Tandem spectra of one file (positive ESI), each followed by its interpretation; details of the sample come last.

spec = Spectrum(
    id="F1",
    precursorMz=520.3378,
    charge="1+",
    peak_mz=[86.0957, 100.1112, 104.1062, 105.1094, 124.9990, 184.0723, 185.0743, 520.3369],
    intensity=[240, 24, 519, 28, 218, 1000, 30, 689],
    ion=["C5H12N+", "", "C5H14NO+", "", "C2H6O4P+", "C5H15NO4P+", "", "C26H51NO7P+ (precursor)"]
)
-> Fragments are those of a lysophosphatidylcholine. Mass fits LPC 18:2, C26H50NO7P, as [M+H]+. Eluted at 9.5 min.

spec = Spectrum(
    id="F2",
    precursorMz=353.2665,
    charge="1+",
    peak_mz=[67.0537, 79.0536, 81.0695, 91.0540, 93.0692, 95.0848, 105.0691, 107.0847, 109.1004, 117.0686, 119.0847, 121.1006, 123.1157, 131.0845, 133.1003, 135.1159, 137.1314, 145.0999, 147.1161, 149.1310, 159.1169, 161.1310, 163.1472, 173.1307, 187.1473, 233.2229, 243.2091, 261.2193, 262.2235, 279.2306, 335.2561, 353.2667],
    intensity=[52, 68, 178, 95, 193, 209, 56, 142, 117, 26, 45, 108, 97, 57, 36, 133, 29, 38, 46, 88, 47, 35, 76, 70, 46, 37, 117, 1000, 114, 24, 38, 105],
    ion=["C5H7+", "C6H7+", "C6H9+", "C7H7+", "C7H9+", "C7H11+", "C8H9+", "C8H11+", "C8H13+", "", "C9H11+", "C9H13+", "C9H15+", "C10H11+", "", "C10H15+", "", "", "C11H15+", "C11H17+", "C12H15+", "", "C12H19+", "C13H17+", "C14H19+", "", "C18H27+", "C18H29O+", "", "", "", "C21H37O4+ (precursor)"]
)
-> Ion formula C21H37O4+; adduct and structure open. Likely class: Fatty Acyls. Confidence 1.00. Eluted at 9.6 min.

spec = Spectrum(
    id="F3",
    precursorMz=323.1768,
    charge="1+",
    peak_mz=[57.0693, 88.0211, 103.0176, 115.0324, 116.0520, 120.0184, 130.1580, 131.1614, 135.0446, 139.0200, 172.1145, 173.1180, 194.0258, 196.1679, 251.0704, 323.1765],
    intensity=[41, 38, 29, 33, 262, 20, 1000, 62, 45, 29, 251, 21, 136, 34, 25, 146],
    ion=["C4H9+", "", "", "", "C5H10NS+", "", "C8H20N+", "", "", "", "C9H18NS+", "", "C9H8NO2S+", "", "", "C17H27N2O2S+ (precursor)"]
)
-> Likely formula C17H26N2O2S ([M+H]+, ion C17H27N2O2S+). Likely class: Benzene and substituted derivatives. Confidence 0.97. Eluted at 9.6 min.
Chance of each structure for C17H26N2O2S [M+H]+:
  methyl 4-(dibutylcarbamothioylamino)benzoate, CCCCN(CCCC)C(=S)Nc1ccc(C(=O)OC)cc1 30%
  methyl 4-[bis(2-methylpropyl)carbamothioylamino]benzoate, COC(=O)c1ccc(NC(=S)N(CC(C)C)CC(C)C)cc1 10%
  other 60%

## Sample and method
MS platform: ESI-qQTOF Impact II
Sample: run type: medium control; medium: A1 medium
Title: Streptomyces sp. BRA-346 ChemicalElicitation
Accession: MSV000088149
